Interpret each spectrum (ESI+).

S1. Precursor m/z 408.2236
MAJOR (over 50%): 187.0967 [C9H15O4+]. MODERATE (10 to 50%): 101.0598 [C5H9O2+] 111.0442 [C6H7O2+] 129.0547 [C6H9O3+] 245.1385 [C12H21O5+ loss of C6H13NO4] 373.1868 [C18H29O8+ loss of H2O + NH3]. MINOR (up to 10%): 83.0493 [C5H7O+] 147.0654 169.0862 [C9H13O3+] 227.1276.
Call: Ion C18H34NO9+, likely [M+NH4]+ of C18H30O9; structure open. (p = 0.99). RT = 402 s.
Ranked candidates for C18H30O9 [M+NH4]+: CC(COC(=O)CCCCC(=O)O)OCC(C)OC(=O)CCCCC(=O)O, p=0.19; CC(COCC(C)OC(=O)CCCCC(=O)O)OC(=O)CCCCC(=O)O (in silico), p=0.08; other, p=0.73

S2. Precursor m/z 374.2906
MAJOR (over 50%): 85.0285 [C4H5O2+] 374.2907 [C20H40NO5+ precursor]. MODERATE (10 to 50%): 297.2058 [C17H29O4+ loss of C3H11NO]. MINOR (up to 10%): 81.0701 83.0857 95.0855 97.1012 [C7H13+] 121.1013 144.1020 177.1639 [C13H21+ loss of C7H19NO5] 195.1745 [C13H23O+ loss of C7H17NO4].
Call: CAR 13:0;O, C20H39NO5, [M+H]+; acylcarnitine by its class-specific fragments. RT = 405 s

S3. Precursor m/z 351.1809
MAJOR (over 50%): 287.1642 [C18H23O3+ loss of CH2O2 + H2O] 315.1588 [C19H23O4+ loss of 2 H2O] 333.1700 [C19H25O5+ loss of H2O] 351.1799 [C19H27O6+ precursor]. MODERATE (10 to 50%): 93.0699 [C7H9+] 95.0856 [C7H11+] 105.0700 [C8H9+] 107.0855 [C8H11+] 109.0650 [C7H9O+] 119.0856 [C9H11+] 123.0805 [C8H11O+] 131.0856 [C10H11+] 133.1011 [C10H13+] 143.0860 [C11H11+] 145.1012 [C11H13+] 149.0963 [C10H13O+] 157.1014 [C12H13+ loss of C7H14O6] 159.0807 [C11H11O+ loss of C8H16O5] 159.1167 [C12H15+ loss of C7H12O6] 161.0964 [C11H13O+ loss of C8H14O5] 171.1170 [C13H15+ loss of C6H12O6] 185.0960 [C13H13O+ loss of C6H14O5] 187.1119 [C13H15O+ loss of C6H12O5] 199.1122 [C14H15O+ loss of C5H12O5] 203.1070 [C13H15O2+ loss of C6H12O4] 213.1281 [C15H17O+ loss of C4H10O5] 227.1066 231.1017 [C14H15O3+ loss of C5H12O3] 231.1373 [C15H19O2+ loss of C4H8O4] 245.1175 [C15H17O3+ loss of C4H10O3] 259.1324 [C16H19O3+ loss of C3H8O3] 273.1125 [C16H17O4+ loss of C3H10O2] 273.1476 287.1282 [C17H19O4+ loss of C2H8O2] 305.1382 [C17H21O5+ loss of C2H6O] 333.1331.
Call: Composition C19H27O6+; not identified further. (p = 0.99). RT = 392 s

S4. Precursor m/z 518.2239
MAJOR (over 50%): 149.0236 [C8H5O3+] 171.0654 [C8H11O4+]. MODERATE (10 to 50%): 87.0442 [C4H7O2+] 89.0599 [C4H9O2+] 113.0235 [C5H5O3+] 157.0498 [C7H9O4+] 189.0760 [C8H13O5+] 207.0656 [C11H11O4+] 247.1173 [C11H19O6+] 295.1183 [C15H19O6+]. MINOR (up to 10%): 83.0493 [C5H7O+] 85.0285 [C4H5O2+] 93.0698 [C7H9+] 95.0491 [C6H7O+] 95.0857 [C7H11+] 103.0394 [C4H7O3+] 107.0856 [C8H11+] 111.0441 115.0390 [C5H7O3+] 119.0858 133.1015 [C10H13+] 147.0812 161.0601 [C10H9O2+] 161.0813 [C7H13O4+] 163.0394 [C9H7O3+] 167.0702 [C9H11O3+] 175.0602 [C7H11O5+] 189.0555 [C11H9O3+] 193.0501 201.0758 [C9H13O5+] 215.0901 377.1206 395.1332 425.1452 [C20H25O10+ loss of C3H11NO2] 447.3472 451.1590 [C22H27O10+ loss of CH9NO2].
Call: Ion C23H36NO12+, likely [M+NH4]+ of C23H32O12; structure open. (p = 0.97). RT = 412 s

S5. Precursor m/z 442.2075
MAJOR (over 50%): 329.1385 [C19H21O5+ loss of C2H11NO4] 347.1497 [C19H23O6+ loss of C2H9NO3] 375.1444 [C20H23O7+ loss of CH9NO2] 379.1754 [C20H27O7+ loss of CH5NO2] 389.1556 393.1561 407.1710 [C21H27O8+ loss of H2O + NH3]. MODERATE (10 to 50%): 87.0441 [C4H7O2+] 99.0441 [C5H7O2+] 101.0598 [C5H9O2+] 105.0701 [C8H9+] 109.0650 [C7H9O+] 119.0855 [C9H11+] 145.1014 [C11H13+] 159.1171 [C12H15+] 171.1166 [C13H15+] 185.0964 [C13H13O+] 227.1081 241.1236 255.1012 269.1169 283.1331 [C18H19O3+ loss of C3H13NO6] 287.1278 297.1120 [C18H17O4+ loss of C3H15NO5] 301.1438 [C18H21O4+ loss of C3H11NO5] 315.1223 [C18H19O5+ loss of C3H13NO4] 315.1594 [C19H23O4+ loss of C2H9NO5] 333.1330 [C18H21O6+ loss of C3H11NO3] 343.1527 343.1920 347.1123 [C18H19O7+ loss of C3H13NO2] 357.1331 [C20H21O6+ loss of CH11NO3] 361.1653 [C20H25O6+ loss of CH7NO3] 365.1594 [C19H25O7+ loss of C2H7NO2] 389.2052 [C18H31NO8+•] 425.1861.
Call: Composition C21H32NO9+; not identified further. (p = 1.00). RT = 390 s

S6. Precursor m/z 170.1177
MAJOR (over 50%): 86.0966 [C5H12N+ loss of C4H4O2]. MODERATE (10 to 50%): 128.1071 [C7H14NO+ loss of C2H2O] 170.1178 [C9H16NO2+ precursor]. MINOR (up to 10%): 83.0857 93.0700 97.1014 107.0855 [C8H11+ loss of CH5NO2] 114.0915 [C6H12NO+ loss of C3H4O] 125.0962 128.0708.
Call: Composition C9H16NO2+; not identified further. Possibly formed in the source. (p = 0.99). RT = 416 s

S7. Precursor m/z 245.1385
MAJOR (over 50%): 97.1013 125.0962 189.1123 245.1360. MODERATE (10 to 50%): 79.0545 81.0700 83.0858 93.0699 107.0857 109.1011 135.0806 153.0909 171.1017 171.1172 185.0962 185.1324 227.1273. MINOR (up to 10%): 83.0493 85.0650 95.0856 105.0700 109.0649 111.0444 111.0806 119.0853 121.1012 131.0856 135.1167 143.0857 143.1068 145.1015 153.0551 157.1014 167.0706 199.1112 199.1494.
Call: No annotation. RT = 385 s

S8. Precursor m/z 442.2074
MAJOR (over 50%): 99.0441 [C5H7O2+] 113.0233 [C5H5O3+] 127.0391 [C6H7O3+] 155.0342 [C7H7O4+] 187.0606 [C8H11O5+] 407.1685. MODERATE (10 to 50%): 87.0442 [C4H7O2+] 101.0597 [C5H9O2+] 107.0855 [C8H11+] 112.1124 117.0547 [C5H9O3+] 135.0803 [C9H11O+] 137.0601 [C8H9O2+] 173.0958 [C12H13O+] 213.0741 215.1074 [C14H15O2+] 241.1235 [C16H17O2+] 269.1176 283.1329 [C18H19O3+ loss of C3H13NO6] 301.1436 [C18H21O4+ loss of C3H11NO5] 305.1386 [C17H21O5+ loss of C4H11NO4] 315.1222 [C18H19O5+ loss of C3H13NO4] 319.1541 [C18H23O5+ loss of C3H9NO4] 329.1383 [C19H21O5+ loss of C2H11NO4] 333.1317 343.1552 [C20H23O5+ loss of CH9NO4] 347.1492 [C19H23O6+ loss of C2H9NO3] 357.1328 [C20H21O6+ loss of CH11NO3] 361.1648 [C20H25O6+ loss of CH7NO3] 365.1614 375.1444 [C20H23O7+ loss of CH9NO2] 379.1794 389.1540 389.2060 [C18H31NO8+•] 393.1572 425.1826.
Call: Composition C21H32NO9+; not identified further. (p = 0.99). RT = 395 s

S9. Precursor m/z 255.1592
MAJOR (over 50%): 135.1169 [C10H15+ loss of C4H8O4]. MODERATE (10 to 50%): 79.0545 [C6H7+ loss of C8H16O4] 81.0701 [C6H9+ loss of C8H14O4] 83.0493 [C5H7O+ loss of C9H16O3] 91.0543 [C7H7+ loss of C7H16O4] 93.0700 [C7H9+ loss of C7H14O4] 97.0649 [C6H9O+ loss of C8H14O3] 97.1013 [C7H13+ loss of C7H10O4] 107.0856 [C8H11+ loss of C6H12O4] 119.0856 [C9H11+ loss of C5H12O4] 121.1013 [C9H13+ loss of C5H10O4] 135.0806 [C9H11O+ loss of C5H12O3] 145.1013 [C11H13+ loss of C3H10O4] 163.1119 [C11H15O+ loss of C3H8O3] 181.1224 [C11H17O2+ loss of C3H6O2] 255.1595 [C14H23O4+ precursor]. MINOR (up to 10%): 81.0337 [C5H5O+ loss of C9H18O3] 85.0650 [C5H9O+ loss of C9H14O3] 95.0493 [C6H7O+ loss of C8H16O3] 95.0856 [C7H11+ loss of C7H12O4] 99.0804 [C6H11O+ loss of C8H12O3] 105.0700 [C8H9+ loss of C6H14O4] 109.0649 [C7H9O+ loss of C7H14O3] 109.1013 [C8H13+ loss of C6H10O4] 111.0804 [C7H11O+ loss of C7H12O3] 117.0699 [C9H9+ loss of C5H14O4] 121.0651 [C8H9O+ loss of C6H14O3] 133.1013 [C10H13+ loss of C4H10O4] 137.0961 [C9H13O+ loss of C5H10O3] 149.0963 [C10H13O+ loss of C4H10O3] 163.0755 177.0914 [C11H13O2+ loss of C3H10O2] 181.0864 [C10H13O3+ loss of C4H10O] 195.1015 [C11H15O3+ loss of C3H8O] 223.0969 237.1480 [C14H21O3+ loss of H2O].
Call: Composition C14H23O4+; not identified further. (p = 1.00). RT = 399 s

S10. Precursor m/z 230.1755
MAJOR (over 50%): 114.0915 [C6H12NO+ loss of C6H12O2]. MODERATE (10 to 50%): 146.1177 [C7H16NO2+ loss of C5H8O] 195.1382 [C12H19O2+ loss of H2O + NH3]. MINOR (up to 10%): 85.0651 99.0442 107.0856 109.1013 119.0855 121.1013 [C9H13+ loss of C3H11NO3] 129.0911 [C7H13O2+ loss of C5H11NO] 135.1170 137.0963 [C9H13O+ loss of C3H11NO2] 149.1327 [C11H17+ loss of CH7NO3] 155.1067 177.1276 [C12H17O+ loss of 2 H2O + NH3] 213.1486.
Call: Composition C12H24NO3+; not identified further. (p = 1.00). RT = 403 s.
Ranked candidates for C12H23NO3 [M+H]+: 6-(hexanoylamino)hexanoic acid, CCCCCC(=O)NCCCCCC(=O)O, p=0.11; other, p=0.89

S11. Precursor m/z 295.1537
MAJOR (over 50%): 121.1012 [C9H13+ loss of C7H10O5] 175.1117 [C12H15O+ loss of C4H8O4] 189.1275 [C13H17O+ loss of C3H6O4] 191.1069 [C12H15O2+ loss of C4H8O3] 217.1226 [C14H17O2+ loss of C2H6O3] 231.1382 [C15H19O2+ loss of CH2O2 + H2O] 259.1331 [C16H19O3+ loss of 2 H2O] 277.1435 [C16H21O4+ loss of H2O] 295.1536 [C16H23O5+ precursor]. MODERATE (10 to 50%): 81.0700 [C6H9+] 93.0700 [C7H9+] 95.0856 [C7H11+] 105.0700 [C8H9+ loss of C8H14O5] 107.0856 [C8H11+ loss of C8H12O5] 111.0441 [C6H7O2+ loss of C10H16O3] 119.0858 [C9H11+ loss of C7H12O5] 131.0857 [C10H11+ loss of C6H12O5] 133.1012 [C10H13+ loss of C6H10O5] 143.0858 [C11H11+ loss of C5H12O5] 145.1013 [C11H13+ loss of C5H10O5] 147.0806 [C10H11O+ loss of C6H12O4] 147.1168 [C11H15+ loss of C5H8O5] 157.1016 [C12H13+ loss of C4H10O5] 159.1169 [C12H15+ loss of C4H8O5] 161.0965 [C11H13O+ loss of C5H10O4] 161.1329 [C12H17+ loss of C4H6O5] 163.1119 [C11H15O+ loss of C5H8O4] 171.1171 [C13H15+ loss of C3H8O5] 173.0964 [C12H13O+ loss of C4H10O4] 175.0756 [C11H11O2+ loss of C5H12O3] 189.0914 [C12H13O2+ loss of C4H10O3] 203.1066 [C13H15O2+ loss of C3H8O3] 207.1378 [C13H19O2+ loss of C3H4O3] 213.1279 [C15H17O+ loss of CH6O4] 235.1325 [C14H19O3+ loss of C2H4O2] 249.1491 [C15H21O3+ loss of CH2O2].
Call: Ion C16H23O5+, likely [M+H]+ of C16H22O5; structure open. (p = 0.92). RT = 414 s

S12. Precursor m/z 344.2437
MAJOR (over 50%): 109.1013 [C8H13+] 344.2436 [C18H34NO5+ precursor]. MODERATE (10 to 50%): 99.0442 [C5H7O2+] 127.1119 [C8H15O+]. MINOR (up to 10%): 81.0701 158.1175 159.0655 [C7H11O4+ loss of C11H23NO] 277.1064 285.1697 [C15H25O5+ loss of C3H9N] 295.1170.
Call: Composition C18H34NO5+; not identified further. (p = 0.98). RT = 393 s

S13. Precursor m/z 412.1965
MAJOR (over 50%): 317.1382 [C18H21O5+ loss of C2H9NO3] 331.1537 [C19H23O5+ loss of CH7NO3] 377.1592 [C20H25O7+ loss of H2O + NH3] 395.1713 [C20H27O8+ loss of NH3]. MODERATE (10 to 50%): 93.0700 [C7H9+] 99.0441 [C5H7O2+] 105.0701 [C8H9+] 107.0857 [C8H11+] 145.1011 [C11H13+] 147.0806 [C10H11O+] 215.1069 [C14H15O2+ loss of C6H15NO6] 229.1218 [C15H17O2+ loss of C5H13NO6] 243.1383 [C16H19O2+ loss of C4H11NO6] 257.1181 257.1529 [C17H21O2+ loss of C3H9NO6] 271.1331 [C17H19O3+ loss of C3H11NO5] 275.1280 [C16H19O4+ loss of C4H11NO4] 285.1122 [C17H17O4+ loss of C3H13NO4] 285.1486 [C18H21O3+ loss of C2H9NO5] 289.1432 [C17H21O4+ loss of C3H9NO4] 299.1276 [C18H19O4+ loss of C2H11NO4] 303.1591 [C18H23O4+ loss of C2H7NO4] 313.1432 [C19H21O4+ loss of CH9NO4] 313.1794 317.1751 [C19H25O4+ loss of CH5NO4] 327.1219 [C19H19O5+ loss of CH11NO3] 331.1911 335.1489 [C18H23O6+ loss of C2H7NO2] 341.1385 [C20H21O5+ loss of H9NO3] 345.1339 [C19H21O6+ loss of CH9NO2] 349.1650 [C19H25O6+ loss of CH5NO2] 359.1488 [C20H23O6+ loss of 2 H2O + NH3] 359.1866 363.1441 [C19H23O7+ loss of CH7NO] 377.1983 412.1969 [C20H30NO8+ precursor].
Call: Ion C20H30NO8+, likely [M+NH4]+ of C20H26O8; structure open. (p = 0.94). RT = 388 s

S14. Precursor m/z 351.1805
MAJOR (over 50%): 351.1785 [C19H27O6+ precursor]. MODERATE (10 to 50%): 81.0701 [C6H9+] 93.0699 [C7H9+] 95.0856 [C7H11+] 107.0857 [C8H11+] 109.0649 [C7H9O+] 119.0857 [C9H11+] 121.1012 [C9H13+] 131.0857 [C10H11+] 133.1016 [C10H13+] 143.0855 [C11H11+] 145.1013 [C11H13+] 149.0966 [C10H13O+] 157.1015 [C12H13+ loss of C7H14O6] 159.1169 [C12H15+ loss of C7H12O6] 171.1171 [C13H15+ loss of C6H12O6] 173.0957 [C12H13O+ loss of C7H14O5] 185.0959 [C13H13O+ loss of C6H14O5] 185.1325 [C14H17+ loss of C5H10O6] 187.1118 [C13H15O+ loss of C6H12O5] 199.1115 [C14H15O+ loss of C5H12O5] 203.1069 [C13H15O2+ loss of C6H12O4] 213.0914 213.1276 [C15H17O+ loss of C4H10O5] 217.1224 [C14H17O2+ loss of C5H10O4] 227.1434 [C16H19O+ loss of C3H8O5] 231.1015 [C14H15O3+ loss of C5H12O3] 245.1169 [C15H17O3+ loss of C4H10O3] 245.1539 [C16H21O2+ loss of C3H6O4] 259.1331 [C16H19O3+ loss of C3H8O3] 273.1124 [C16H17O4+ loss of C3H10O2] 273.1485 [C17H21O3+ loss of C2H6O3] 287.1641 [C18H23O3+ loss of CH2O2 + H2O] 305.1744 [C18H25O4+ loss of CH2O2] 315.1584 [C19H23O4+ loss of 2 H2O] 333.1697 [C19H25O5+ loss of H2O].
Call: Composition C19H27O6+; not identified further. (p = 1.00). RT = 410 s

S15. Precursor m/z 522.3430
MAJOR (over 50%): 522.3436 [C29H48NO7+ precursor]. MODERATE (10 to 50%): 110.0965 [C7H12N+] 434.3279 [C26H44NO4+ loss of C3H4O3] 504.3329 [C29H46NO6+ loss of H2O]. MINOR (up to 10%): 79.0545 [C6H7+] 81.0702 [C6H9+] 87.0442 91.0543 [C7H7+] 93.0700 [C7H9+] 95.0491 [C6H7O+] 95.0858 [C7H11+] 99.0442 [C5H7O2+] 105.0702 [C8H9+] 107.0858 [C8H11+] 109.0651 [C7H9O+] 119.0859 [C9H11+] 121.0652 [C8H9O+] 121.1014 [C9H13+] 123.0807 [C8H11O+] 125.0603 [C7H9O2+] 133.0649 [C9H9O+] 133.1014 [C10H13+] 145.1017 [C11H13+] 151.0755 157.1019 161.0965 [C11H13O+] 163.0760 165.0918 [C10H13O2+] 169.1013 173.0967 416.3155 [C26H42NO3+ loss of C3H6O4] 441.1907 447.3491 486.3220 [C29H44NO5+ loss of 2 H2O] 487.2417 505.2127.
Call: Composition C29H48NO7+; not identified further. (p = 0.99). RT = 417 s

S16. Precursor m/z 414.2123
MAJOR (over 50%): 99.0443 [C5H7O2+] 319.1540 [C18H23O5+ loss of C2H9NO3] 333.1698 [C19H25O5+ loss of CH7NO3] 347.1492 [C19H23O6+ loss of CH9NO2] 361.1647 [C20H25O6+ loss of 2 H2O + NH3] 379.1754 [C20H27O7+ loss of H2O + NH3]. MODERATE (10 to 50%): 119.0857 [C9H11+] 203.1065 [C13H15O2+] 204.1750 [C14H22N+] 217.1221 [C14H17O2+ loss of C6H15NO6] 231.1022 241.1235 245.1171 259.0967 259.1335 273.1119 273.1477 283.1327 [C18H19O3+ loss of C2H13NO5] 287.0912 287.1276 [C17H19O4+ loss of C3H13NO4] 291.1228 301.1435 [C18H21O4+ loss of C2H11NO4] 315.1588 [C19H23O4+ loss of CH9NO4] 319.1172 [C17H19O6+ loss of C3H13NO2] 329.1381 [C19H21O5+ loss of CH11NO3] 333.1330 [C18H21O6+ loss of C2H11NO2] 337.1279 [C17H21O7+ loss of C3H11NO] 343.1536 [C20H23O5+ loss of H9NO3] 347.1122 351.1454 351.1798 [C19H27O6+ loss of CH5NO2] 365.1212 365.1613 379.1370 397.1397 397.1930.
Call: Composition C20H32NO8+; not identified further. (p = 1.00). RT = 386 s

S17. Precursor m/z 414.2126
MAJOR (over 50%): 99.0442 [C5H7O2+] 161.1325 [C12H17+] 301.1434 [C18H21O4+ loss of C2H11NO4] 319.1541 [C18H23O5+ loss of C2H9NO3] 333.1699 [C19H25O5+ loss of CH7NO3] 347.1491 [C19H23O6+ loss of CH9NO2] 361.1647 [C20H25O6+ loss of 2 H2O + NH3] 365.1612 379.1750 [C20H27O7+ loss of H2O + NH3]. MODERATE (10 to 50%): 93.0698 [C7H9+] 95.0858 [C7H11+] 105.0700 [C8H9+] 107.0857 [C8H11+] 109.0647 [C7H9O+] 119.0857 [C9H11+] 133.1012 [C10H13+] 157.1012 [C12H13+] 233.1169 [C14H17O3+ loss of C6H15NO5] 241.1226 259.0959 259.1333 273.1140 273.1461 287.1277 [C17H19O4+ loss of C3H13NO4] 287.1641 [C18H23O3+ loss of C2H9NO5] 305.1380 [C17H21O5+ loss of C3H11NO3] 315.1588 [C19H23O4+ loss of CH9NO4] 319.1176 [C17H19O6+ loss of C3H13NO2] 329.1379 [C19H21O5+ loss of CH11NO3] 333.1327 [C18H21O6+ loss of C2H11NO2] 337.1635 351.1446 [C18H23O7+ loss of C2H9NO] 351.1821 365.1196 379.1364 397.1928.
Call: Ion C20H32NO8+, likely [M+NH4]+ of C20H28O8; structure open. (p = 0.94). RT = 411 s

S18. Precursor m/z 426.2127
MAJOR (over 50%): 345.1700 [C20H25O5+ loss of CH7NO3] 373.1642 [C21H25O6+ loss of 2 H2O + NH3] 377.1602 [C20H25O7+ loss of CH7NO] 391.1765 [C21H27O7+ loss of H2O + NH3] 409.1886. MODERATE (10 to 50%): 81.0702 [C6H9+] 93.0701 [C7H9+] 95.0858 [C7H11+] 96.0809 107.0854 [C8H11+] 131.0859 [C10H11+] 135.0803 [C9H11O+] 145.1012 [C11H13+] 171.1170 [C13H15+] 215.1071 [C14H15O2+] 225.1278 [C16H17O+] 229.1215 243.1383 [C16H19O2+ loss of C5H13NO6] 253.1221 271.1328 285.1484 [C18H21O3+ loss of C3H11NO5] 299.1275 [C18H19O4+ loss of C3H13NO4] 299.1639 [C19H23O3+ loss of C2H9NO5] 303.1230 313.1429 [C19H21O4+ loss of C2H11NO4] 317.1387 [C18H21O5+ loss of C3H11NO3] 317.1754 [C19H25O4+ loss of C2H7NO4] 327.1597 [C20H23O4+ loss of CH9NO4] 331.1543 [C19H23O5+ loss of C2H9NO3] 341.1397 [C20H21O5+ loss of CH11NO3] 349.1274 [C18H21O7+ loss of C3H11NO] 349.1656 [C19H25O6+ loss of C2H7NO2] 359.1490 [C20H23O6+ loss of CH9NO2] 363.1808 [C20H27O6+ loss of CH5NO2] 377.1208 391.1360.
Call: Composition C21H32NO8+; not identified further. (p = 1.00). RT = 407 s

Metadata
Source given for the study: environmental samples
Acquired on: Q Exactive
Material: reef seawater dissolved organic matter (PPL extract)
Extract: solid-phase extraction (PPL)
Setting: coral reef, Moorea
Study: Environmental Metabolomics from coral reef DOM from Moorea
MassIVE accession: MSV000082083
